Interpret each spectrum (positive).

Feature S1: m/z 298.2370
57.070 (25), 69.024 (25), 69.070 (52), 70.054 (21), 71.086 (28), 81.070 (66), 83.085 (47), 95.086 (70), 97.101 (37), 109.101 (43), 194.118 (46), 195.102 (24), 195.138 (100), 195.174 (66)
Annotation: Ion formula C17H32NO3+; adduct and structure open.
Peak assignments: m/z 195.174 C13H23O+ loss of C4H9NO2 | m/z 195.138 C12H19O2+ loss of C5H13NO | m/z 109.101 C8H13+ loss of C9H19NO3 | m/z 97.101 C7H13+ | m/z 95.086 C7H11+ | m/z 83.085 C6H11+ | m/z 81.070 C6H9+ | m/z 71.086 C5H11+ | m/z 69.070 C5H9+ | m/z 57.070 C4H9+

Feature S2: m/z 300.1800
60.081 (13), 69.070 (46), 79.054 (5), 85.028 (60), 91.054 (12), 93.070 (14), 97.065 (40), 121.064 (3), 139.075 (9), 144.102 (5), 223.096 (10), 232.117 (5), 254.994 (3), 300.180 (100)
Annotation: acylcarnitine; CAR 8:2;O; C15H25NO5; [M+H]+.
Peak assignments: m/z 300.180 C15H26NO5+ precursor | m/z 232.117 C10H18NO5+ loss of C5H8 | m/z 223.096 C12H15O4+ loss of C3H11NO | m/z 144.102 C7H14NO2+ loss of C8H12O3 | m/z 139.075 C8H11O2+ loss of C7H15NO3 | m/z 121.064 C8H9O+ loss of C7H17NO4 | m/z 97.065 C6H9O+ | m/z 93.070 C7H9+ | m/z 91.054 C7H7+ | m/z 85.028 C4H5O2+ | m/z 79.054 C6H7+ | m/z 69.070 C5H9+ | m/z 60.081 C3H10N+

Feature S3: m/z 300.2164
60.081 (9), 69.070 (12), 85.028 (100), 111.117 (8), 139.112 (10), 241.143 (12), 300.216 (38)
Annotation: CAR 9:1, C16H29NO4, [M+H]+; acylcarnitine by its class-specific fragments.
Peak assignments: m/z 300.216 C16H30NO4+ precursor | m/z 241.143 C13H21O4+ loss of C3H9N | m/z 139.112 C9H15O+ loss of C7H15NO3 | m/z 111.117 C8H15+ loss of C8H15NO4 | m/z 85.028 C4H5O2+ | m/z 69.070 C5H9+ | m/z 60.081 C3H10N+

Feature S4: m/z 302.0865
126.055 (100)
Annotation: Ion formula C12H16NO8+; adduct and structure open.
Peak assignments: m/z 126.055 C6H8NO2+ loss of C6H8O6

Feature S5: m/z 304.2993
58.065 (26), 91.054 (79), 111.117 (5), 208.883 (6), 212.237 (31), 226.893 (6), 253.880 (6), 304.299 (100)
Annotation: [M]+ of C21H38N: Benzododecinium, CCCCCCCCCCCC[N+](C)(C)Cc1ccccc1, or an isomer much like it. Likely class: Benzene and substituted derivatives.
Peak assignments: m/z 304.299 C21H38N+ precursor | m/z 212.237 C14H30N+ loss of C7H8 | m/z 111.117 C8H15+ loss of C13H23N | m/z 91.054 C7H7+ | m/z 58.065 C3H8N+
Chance of each structure for C21H38N [M]+: Benzododecinium, CCCCCCCCCCCC[N+](C)(C)Cc1ccccc1 0.95 | other 0.05

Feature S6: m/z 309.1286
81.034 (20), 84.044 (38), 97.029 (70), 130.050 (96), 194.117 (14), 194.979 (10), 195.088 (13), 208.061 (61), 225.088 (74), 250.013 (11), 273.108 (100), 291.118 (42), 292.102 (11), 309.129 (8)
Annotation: Ion C11H21N2O8+, likely [M+H]+ of C11H20N2O8; structure open. Likely class: Carboxylic acids and derivatives.
Peak assignments: m/z 309.129 C11H21N2O8+ precursor | m/z 292.102 C11H18NO8+ loss of NH3 | m/z 291.118 C11H19N2O7+ loss of H2O | m/z 273.108 C11H17N2O6+ loss of 2 H2O | m/z 225.088 C10H13N2O4+ loss of CH8O4 | m/z 208.061 C10H10NO4+ loss of CH11NO4 | m/z 195.088 C10H13NO3+• | m/z 130.050 C5H8NO3+ loss of C6H13NO5 | m/z 97.029 C5H5O2+ | m/z 84.044 C4H6NO+ | m/z 81.034 C5H5O+
Chance of each structure for C11H20N2O8 [M+H]+: NC(=O)CCC(NCC(=O)C(O)C(O)C(O)CO)C(=O)O 0.45 | NC(=O)CCC(NC(C=O)C(O)C(O)C(O)CO)C(=O)O (in silico) 0.03 | other 0.52

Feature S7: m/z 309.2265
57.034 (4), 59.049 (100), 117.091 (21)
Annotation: Ion C15H33O6+, likely [M+H]+ of C15H32O6; structure open. Likely class: Organooxygen compounds.
Peak assignments: m/z 117.091 C6H13O2+ loss of C9H20O4 | m/z 59.049 C3H7O+ | m/z 57.034 C3H5O+
Chance of each structure for C15H32O6 [M+H]+: PPG (5), CC(O)COC(C)COC(C)COC(C)COC(C)CO 0.28 | CC(O)COCC(C)OC(C)COCC(C)OC(C)CO 0.08 | CC(O)COC(C)COCC(C)OCC(C)OCC(C)O 0.04 | OCCCOCCCOCCCOCCCOCCCO 0.03 | other 0.57

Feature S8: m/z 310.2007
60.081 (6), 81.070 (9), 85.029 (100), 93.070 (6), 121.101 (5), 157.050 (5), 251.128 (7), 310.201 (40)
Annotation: acylcarnitine; CAR 10:3; C17H27NO4; [M+H]+. Double-bond position and branching are not determined.
Peak assignments: m/z 310.201 C17H28NO4+ precursor | m/z 251.128 C14H19O4+ loss of C3H9N | m/z 157.050 C7H9O4+ loss of C10H19N | m/z 121.101 C9H13+ loss of C8H15NO4 | m/z 93.070 C7H9+ | m/z 85.029 C4H5O2+ | m/z 81.070 C6H9+ | m/z 60.081 C3H10N+
